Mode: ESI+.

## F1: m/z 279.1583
strong (>30%): 149.023 [C8H5O3+]
medium (5-30%): 109.103 150.026 151.023 167.034 [C8H7O4+] 205.085 246.169
weak (<5%): 137.135 156.103 232.151
Annotation: Likely formula C16H22O4 ([M+H]+, ion C16H23O4+). RT = 7.3 min.
Structure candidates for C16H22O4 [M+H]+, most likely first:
  Dibutyl phthalate, CCCCOC(=O)c1ccccc1C(=O)OCCCC, p=0.24
  Diisobutyl phthalate, CC(C)COC(=O)c1ccccc1C(=O)OCC(C)C, p=0.06
  not listed, p=0.70

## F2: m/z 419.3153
strong (>30%): 127.148 [C9H19+] 149.024 [C8H5O3+]
medium (5-30%): 85.100 249.113 [C14H17O4+] 275.165 [C17H23O3+] 276.160 293.167 321.137 417.265 417.325
Annotation: Ion formula C26H43O4+; adduct and structure open. RT = 9.1 min.
Structure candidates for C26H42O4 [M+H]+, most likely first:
  Diisononyl phthalate, CC(C)CCCCCCOC(=O)c1ccccc1C(=O)OCCCCCCC(C)C, p=0.16
  Bis(3,5,5-trimethylhexyl) phthalate, CC(CCOC(=O)c1ccccc1C(=O)OCCC(C)CC(C)(C)C)CC(C)(C)C, p=0.04
  bis(4,6-dimethylheptyl) benzene-1,2-dicarboxylate, CC(C)CC(C)CCCOC(=O)c1ccccc1C(=O)OCCCC(C)CC(C)C, p=0.03
  not listed, p=0.77

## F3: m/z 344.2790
strong (>30%): 76.039 [C2H6NO2+] 301.141 302.144 326.268 [C19H36NO3+] 344.278 [precursor]
medium (5-30%): 114.096 121.100 [C9H13+] 131.077 282.076 327.278
Annotation: Ion formula C19H38NO4+; adduct and structure open. RT = 6.6 min

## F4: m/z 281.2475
strong (>30%): 97.101 [C7H13+] 167.145 245.225 [C18H29+] 263.238 [C18H31O+]
medium (5-30%): 95.085 [C7H11+] 109.100 [C8H13+] 111.117 [C8H15+] 141.129 149.132 [C11H17+] 155.107 [C9H15O2+]
Annotation: [M+H]+ of FA 18:2, C18H32O2. RT = 6.4 min

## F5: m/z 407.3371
strong (>30%): 89.059 133.086 177.112 239.149 [C10H23O6+] 407.338 [precursor]
medium (5-30%): 111.118 [C8H15+] 134.089 169.194 [C12H25+] 257.246 301.277
Annotation: Formula C22H46O6, ion [M+H]+. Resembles Laureth-5 (C(COCCOCCOCCOCCO)OCCCCCCCCCCCC) but not peak for peak; possibly an isomer. Branching and double-bond position are not determined by this spectrum. RT = 7.0 min

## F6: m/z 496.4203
strong (>30%): 479.394 [C26H55O7+] 496.422 [precursor]
medium (5-30%): 89.059 133.086 177.110 283.175 [C12H27O7+] 285.278 480.395 481.400 494.568
Annotation: Likely formula C26H54O7 ([M+NH4]+, ion C26H58NO7+). RT = 7.7 min.
Structure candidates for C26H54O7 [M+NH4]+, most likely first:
  3,6,9,12,15,18-Hexaoxadotriacontan-1-ol, CCCCCCCCCCCCCCOCCOCCOCCOCCOCCOCCO, p=0.52
  not listed, p=0.48

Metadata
Listed for the study as a whole: Homo sapiens, environmental samples
MS platform: maXis
Preparation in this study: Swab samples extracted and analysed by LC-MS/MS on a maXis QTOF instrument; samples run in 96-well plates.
Material: house floor surface
Dataset: Amazon skin and environmental samples
Tags: Amazon, skin, environment
